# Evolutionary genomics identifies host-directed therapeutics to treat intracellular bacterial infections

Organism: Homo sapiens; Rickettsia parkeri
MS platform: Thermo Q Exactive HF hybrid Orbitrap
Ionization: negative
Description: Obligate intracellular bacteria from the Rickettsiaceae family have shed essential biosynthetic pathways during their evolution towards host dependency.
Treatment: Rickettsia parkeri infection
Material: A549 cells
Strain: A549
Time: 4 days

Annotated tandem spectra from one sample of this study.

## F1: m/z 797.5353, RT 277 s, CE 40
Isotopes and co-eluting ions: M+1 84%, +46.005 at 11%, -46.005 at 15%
78.9581 13 (O3P-)
91.9325 5
100.9089 5
152.9946 11 (C3H6O5P-)
220.0131 5
255.2332 12 (C16H31O2-)
281.2489 100 (C18H33O2-)
282.9422 5
301.7988 7
305.2488 87 (C20H33O2-)
331.2645 9 (C22H35O2-)
663.6174 6
709.8188 5
797.5366 36 (precursor)
-> phosphatidylglycerol (or its isomer BMP); PG 18:1_20:3; C44H79O10P; [M-H]-.

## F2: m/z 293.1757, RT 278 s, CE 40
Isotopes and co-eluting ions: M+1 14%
71.0128 10 (C3H3O2-)
79.9561 5
96.9594 16
118.1595 5
136.0882 27 (C9H12O-•)
177.0913 8 (C11H13O2- (C6H12O2 lost))
192.1144 25 (C12H16O2-•)
193.1589 51 (C13H21O- (C4H4O3 lost))
220.1467 53 (C14H20O2-•)
221.1543 100 (C14H21O2- (C3H4O2 lost))
221.1769 9
236.1049 76 (C13H16O4-•)
249.1863 17 (C16H25O2- (CO2 lost))
293.1767 50 (precursor)
-> The ion is best explained as C17H25O4-.

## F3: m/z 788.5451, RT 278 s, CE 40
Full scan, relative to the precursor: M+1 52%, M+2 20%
59.0125 19
78.9578 8
225.1859 2
253.1861 3
253.2171 100 (C16H29O2-)
301.7714 2
301.8036 3
478.2952 2
567.9252 2
714.5089 24 (C39H73NO8P- (C3H6O2 lost))
-> Level 3: PC 16:1_16:1 | C40H76NO8P | [M+CH3COO]-.

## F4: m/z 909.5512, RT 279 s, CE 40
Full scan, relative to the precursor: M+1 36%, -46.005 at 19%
74.9365 10
75.0850 10
78.9578 59
127.9816 10
136.8918 12
152.9939 12
241.0119 21 (C6H10O8P-)
283.2654 17
305.2490 19 (C20H33O2-)
491.8554 12
750.5788 14 (C48H78O6-•)
909.5472 100 (precursor)
-> Fragments are those of a phosphatidylinositol. Mass fits PI 20:3_20:3, C49H83O13P, as [M-H]-. Double-bond positions are not determined.

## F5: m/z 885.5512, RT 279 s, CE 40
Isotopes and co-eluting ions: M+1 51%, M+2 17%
78.9578 60
96.9682 15
152.9947 14 (C3H6O5P-)
223.0005 6 (C6H8O7P-)
241.0119 28 (C6H10O8P-)
255.2327 6 (C16H31O2-)
281.2482 37 (C18H33O2-)
301.8025 4
305.2486 27 (C20H33O2-)
307.2632 3 (C20H35O2-)
331.2633 3 (C22H35O2-)
417.2406 6 (C21H38O6P-)
579.2936 4 (C27H48O11P-)
885.5491 100 (precursor)
-> Fragments are those of a phosphatidylinositol. Mass fits PI 18:1_20:3, C47H83O13P, as [M-H]-.

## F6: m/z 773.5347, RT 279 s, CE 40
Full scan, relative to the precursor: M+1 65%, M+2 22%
78.9576 3
152.9948 4
253.2161 3
255.2323 3
279.2329 3
281.2485 100 (C18H33O2-)
283.2638 3
301.7931 5
307.2632 3
309.2786 3
773.5328 21 (precursor)
-> Head-group and chain ions give phosphatidylglycerol (or its isomer BMP): PG 18:1_18:1, C42H79O10P, [M-H]-.

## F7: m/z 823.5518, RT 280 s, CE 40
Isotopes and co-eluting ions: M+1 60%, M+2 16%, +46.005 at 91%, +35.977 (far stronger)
59.0237 13
63.9031 13
78.9582 15 (O3P-)
197.1473 14
223.1383 12
281.2490 69 (C18H33O2-)
301.7937 18
305.2490 78 (C20H33O2-)
307.2639 100 (C20H35O2-)
309.2807 17
331.2649 37
334.3172 12
727.3416 14
823.5473 52 (precursor)
-> Likely formula C46H81O10P ([M-H]-, ion C46H80O10P-). Class: Glycerophospholipids.

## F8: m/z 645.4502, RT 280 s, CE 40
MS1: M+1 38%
78.9577 99
146.1193 10
152.9948 74 (C3H6O5P-)
253.2164 54 (C16H29O2-)
255.2323 100 (C16H31O2-)
262.8913 11
301.8012 50
389.2106 25
391.2254 46 (C19H36O6P-)
409.2336 20
511.2384 11
645.4547 24 (precursor)
-> Head-group and chain ions give phosphatidic acid: PA 16:0_16:1, C35H67O8P, [M-H]-.

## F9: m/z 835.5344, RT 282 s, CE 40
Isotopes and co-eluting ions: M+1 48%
78.9578 78
89.9191 7
96.9683 12
152.9949 24 (C3H6O5P-)
241.0120 29 (C6H10O8P-)
242.8164 7
255.2323 51 (C16H31O2-)
281.2482 57 (C18H33O2-)
283.2638 10 (C18H35O2-)
301.7804 12
835.5338 100 (precursor)
-> Lipid: PI 16:0_18:1 (C43H81O13P, [M-H]-).

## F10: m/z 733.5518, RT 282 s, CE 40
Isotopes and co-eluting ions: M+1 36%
61.9870 9
78.9578 100
96.9688 2
102.0959 2
122.9832 2
168.0425 25 (C4H11NO4P-)
256.2353 3
301.7763 8
301.8183 4
385.1249 2
673.5280 62 (C37H74N2O6P- (C2H4O2 lost))
-> Fragments are those of a sphingomyelin. Mass fits SM 33:1;O2, C38H77N2O6P, as [M+HCOO]-.

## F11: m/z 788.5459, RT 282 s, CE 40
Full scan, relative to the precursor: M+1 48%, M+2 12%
59.0125 21
78.9577 8
168.0425 3
225.1864 5 (C14H25O2-)
227.2013 4 (C14H27O2-)
253.2171 100 (C16H29O2-)
279.2317 4
281.2484 3
714.5074 31 (C39H73NO8P- (C3H6O2 lost))
-> Fragments are those of a phosphatidylcholine. Mass fits PC 16:1_16:1, C40H76NO8P, as [M+CH3COO]-.

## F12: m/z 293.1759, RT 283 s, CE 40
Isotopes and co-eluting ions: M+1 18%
71.0127 9
96.9590 8
136.0876 25
177.0914 9 (C11H13O2- (C6H12O2 lost))
192.1143 20 (C12H16O2-•)
193.1588 59 (C13H21O- (C4H4O3 lost))
219.2592 4
220.1464 49 (C14H20O2-•)
221.1538 100 (C14H21O2- (C3H4O2 lost))
236.1044 64 (C13H16O4-•)
249.1844 23
293.1764 42 (precursor)
-> Precursor ion composition C17H25O4-; no structure assigned.

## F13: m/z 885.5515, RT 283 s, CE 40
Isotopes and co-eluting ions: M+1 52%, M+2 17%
78.9579 56
96.9685 14 (H2O4P-)
152.9948 14 (C3H6O5P-)
223.0011 5 (C6H8O7P-)
241.0116 24 (C6H10O8P-)
259.0212 2 (C6H12O9P-)
281.2485 36 (C18H33O2-)
297.0369 2
301.7683 3
301.8106 4
305.2484 22 (C20H33O2-)
417.2401 11 (C21H38O6P-)
579.2972 7
885.5496 100 (precursor)
-> PI 18:1_20:3, C47H83O13P, [M-H]-; phosphatidylinositol by its class-specific fragments.

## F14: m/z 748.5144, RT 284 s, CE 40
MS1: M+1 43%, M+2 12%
59.0127 5
78.9578 100
168.0424 27 (C4H11NO4P-)
169.0454 3
225.1852 15 (C14H25O2-)
227.2014 27 (C14H27O2-)
253.2173 69 (C16H29O2-)
255.2331 6 (C16H31O2-)
301.7757 3
673.5292 6
674.5336 67
688.4920 37 (C37H71NO8P- (C2H4O2 lost))
-> phosphatidylcholine; PC 14:0_16:1; C38H74NO8P; [M+HCOO]-.

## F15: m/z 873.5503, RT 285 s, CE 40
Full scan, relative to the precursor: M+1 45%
70.0913 22
78.9579 76 (O3P-)
96.9689 20 (H2O4P-)
118.0919 19
172.0038 21
189.7944 23
241.0117 42 (C6H10O8P-)
281.2494 24
293.2484 39 (C19H33O2-)
301.7896 35
391.1273 28
509.9146 24
827.8904 28
873.5390 100 (precursor)
-> Level 3: PI 18:1_19:2 | C46H83O13P | [M-H]-. Double-bond positions are not determined.

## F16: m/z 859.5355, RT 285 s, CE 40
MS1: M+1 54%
78.9578 74
96.9687 13 (H2O4P-)
152.9953 20 (C3H6O5P-)
223.0005 7 (C6H8O7P-)
241.0113 35 (C6H10O8P-)
255.2332 16 (C16H31O2-)
277.2171 26 (C18H29O2-)
283.2634 41 (C18H35O2-)
301.7716 9
301.8125 12
305.2490 7 (C20H33O2-)
656.7585 6
859.5338 100 (precursor)
-> Level 3: PI 18:0_18:3 | C45H81O13P | [M-H]-. Double-bond positions are not determined.

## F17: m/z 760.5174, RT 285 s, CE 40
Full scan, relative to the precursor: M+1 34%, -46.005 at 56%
78.9578 93
96.9687 6 (H2O4P-)
152.9950 60 (C3H6O5P-)
215.2428 6
253.2167 6 (C16H29O2-)
255.2330 100 (C16H31O2-)
281.2480 42 (C18H33O2-)
301.7812 14
327.2329 5 (C22H31O2-)
391.2266 36 (C26H31O3-)
409.2374 12 (C26H33O4-)
417.2407 9 (C21H38O6P-)
673.4831 68
760.5102 14 (precursor)
-> phosphatidylserine; PS 16:0_18:1; C40H76NO10P; [M-H]-.

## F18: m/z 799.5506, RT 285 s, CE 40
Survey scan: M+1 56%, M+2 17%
59.0126 3
78.9576 7
152.9953 7 (C3H6O5P-)
279.2332 12 (C18H31O2-)
281.2484 100 (C18H33O2-)
307.2641 90 (C20H35O2-)
307.3048 2
309.2802 12 (C20H37O2-)
799.5502 33 (precursor)
-> Fragments are those of a phosphatidylglycerol (or its isomer BMP). Mass fits PG 18:1_20:2, C44H81O10P, as [M-H]-.

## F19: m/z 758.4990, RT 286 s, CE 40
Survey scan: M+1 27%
78.9578 100
152.9955 61 (C3H6O5P-)
253.2162 24 (C16H29O2-)
281.2495 78
301.7695 98
301.8137 100
345.9754 21
407.3985 22
417.2411 32 (C21H38O6P-)
587.0787 21
671.4659 73 (C37H68O8P- (C3H5NO2 lost))
722.3927 35
758.5010 39 (precursor)
-> Level 3: PS 16:1_18:1 | C40H74NO10P | [M-H]-.

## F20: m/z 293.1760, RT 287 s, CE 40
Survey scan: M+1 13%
71.0129 5 (C3H3O2-)
79.9557 5
96.9592 9
122.9437 5
136.0880 26
177.0927 8 (C11H13O2- (C6H12O2 lost))
192.1148 30 (C12H16O2-•)
193.1591 56 (C13H21O- (C4H4O3 lost))
205.1226 9 (C13H17O2- (C4H8O2 lost))
220.1466 59 (C14H20O2-•)
221.1546 100 (C14H21O2- (C3H4O2 lost))
236.1051 64 (C13H16O4-•)
249.1862 18 (C16H25O2- (CO2 lost))
293.1762 39 (precursor)
-> The ion is best explained as C17H25O4-.

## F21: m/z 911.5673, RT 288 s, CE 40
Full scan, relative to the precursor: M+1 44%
65.0137 9
78.9577 62
96.9683 16
166.0579 8
241.0126 32
281.2484 16 (C18H33O2-)
301.7962 17
305.2494 13
307.2650 23
331.2668 9
485.0854 10
811.4232 10
911.5713 100 (precursor)
-> Head-group and chain ions give phosphatidylinositol: PI 20:2_20:3, C49H85O13P, [M-H]-.

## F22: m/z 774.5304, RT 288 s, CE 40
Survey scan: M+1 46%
78.9579 10 (O3P-)
168.0427 2
224.0702 2
227.2026 3
251.2018 9 (C16H27O2-)
253.1865 2
253.2173 100 (C16H29O2-)
253.2486 3
255.2335 5 (C16H31O2-)
279.2341 4
281.2512 3
301.8046 5
478.2950 2
714.5081 38 (C39H73NO8P- (C2H4O2 lost))
-> Fragments are those of a phosphatidylcholine. Mass fits PC 16:1_16:1, C40H76NO8P, as [M+HCOO]-.

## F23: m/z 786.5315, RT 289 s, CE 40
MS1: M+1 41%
78.9577 76
96.9685 7 (H2O4P-)
152.9950 35 (C3H6O5P-)
281.2484 100 (C18H33O2-)
301.7705 11
301.8127 12
417.2411 38 (C21H38O6P-)
435.2482 11
465.1270 5
520.5432 6
592.7902 5
684.3394 5
699.4980 45
786.5320 11 (precursor)
-> Level 3: PS 18:1_18:1 | C42H78NO10P | [M-H]-.

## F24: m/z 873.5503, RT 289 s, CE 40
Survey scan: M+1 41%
78.9578 100
96.9683 22
136.9897 14
149.8519 14
152.9955 21 (C3H6O5P-)
200.0264 14
241.0122 38 (C6H10O8P-)
255.2331 39 (C16H31O2-)
281.2477 25 (C18H33O2-)
293.2515 18
301.7809 29
319.2650 18
568.4260 17 (C33H61O5P-•)
873.5554 91 (precursor)
-> Level 3: PI 16:0_21:3 | C46H83O13P | [M-H]-.

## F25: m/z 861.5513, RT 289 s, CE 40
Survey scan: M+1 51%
78.9578 56
96.9682 10
152.9946 15
223.0008 5 (C6H8O7P-)
241.0114 27 (C6H10O8P-)
255.2325 3
256.8519 2
259.0217 2
281.2484 100 (C18H33O2-)
301.7819 5
417.2420 7 (C28H33O3-)
579.2986 2
861.5511 68 (precursor)
-> Lipid: PI 18:1_18:1 (C45H83O13P, [M-H]-).

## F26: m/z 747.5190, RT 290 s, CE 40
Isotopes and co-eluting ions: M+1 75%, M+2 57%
78.9578 33
152.9948 17 (C3H6O5P-)
168.0438 5
175.8112 4
215.2396 5
255.2330 47 (C16H31O2-)
281.2484 100 (C18H33O2-)
301.7993 15
306.2108 4
391.2271 6 (C26H31O3-)
573.0184 4
687.5454 11
747.5201 56 (precursor)
-> [M-H]- of PG 16:0_18:1, C40H77O10P (rule-based lipid annotation).

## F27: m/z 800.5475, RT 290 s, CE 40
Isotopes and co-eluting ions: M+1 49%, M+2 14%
59.0126 5
78.9577 18
253.2172 100 (C16H29O2-)
279.2327 77 (C18H31O2-)
281.2503 12
281.9329 4
282.2510 7
301.7708 12
301.8124 11
307.2662 8
308.2673 9
335.7176 4
740.5241 53 (C41H75NO8P- (C2H4O2 lost))
800.5590 12
-> phosphatidylcholine; PC 16:1_18:2; C42H78NO8P; [M+HCOO]-. Chain lengths come from the fragments; sn-positions and double-bond positions are open.

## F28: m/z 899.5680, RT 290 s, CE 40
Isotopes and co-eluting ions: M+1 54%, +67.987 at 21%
78.9577 72
96.0937 11
96.9685 15 (H2O4P-)
142.0816 10
152.8317 9
159.0029 10
241.0119 35 (C6H10O8P-)
281.2486 56 (C18H33O2-)
301.7920 18
319.2647 35 (C21H35O2-)
323.2727 10
656.9234 11
660.2342 12
899.5665 100 (precursor)
-> [M-H]- of PI 18:1_21:3, C48H85O13P (rule-based lipid annotation).

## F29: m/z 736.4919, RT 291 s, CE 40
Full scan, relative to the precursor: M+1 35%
78.9580 25 (O3P-)
88.8601 5
140.0106 6
220.8218 5
222.1344 6 (C9H20NO5-)
227.2006 6 (C14H27O2-)
241.2186 9
253.2172 53 (C16H29O2-)
255.2658 7
301.7942 9
303.2328 100 (C20H31O2-)
318.2905 5
554.8920 6
736.4998 17 (precursor)
-> Head-group and chain ions give phosphatidylethanolamine: PE 16:1_20:4, C41H72NO8P, [M-H]-.

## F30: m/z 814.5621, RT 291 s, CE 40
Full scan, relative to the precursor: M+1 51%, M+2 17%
59.0125 28
78.9578 14
168.0420 3
185.1613 3
251.2024 7
253.2172 100 (C16H29O2-)
279.2329 72 (C18H31O2-)
281.2494 9
301.7691 5
301.8106 7
504.3074 3
593.4579 3
636.8624 3
740.5230 52 (C41H75NO8P- (C3H6O2 lost))
-> phosphatidylcholine; PC 16:1_18:2; C42H78NO8P; [M+CH3COO]-.
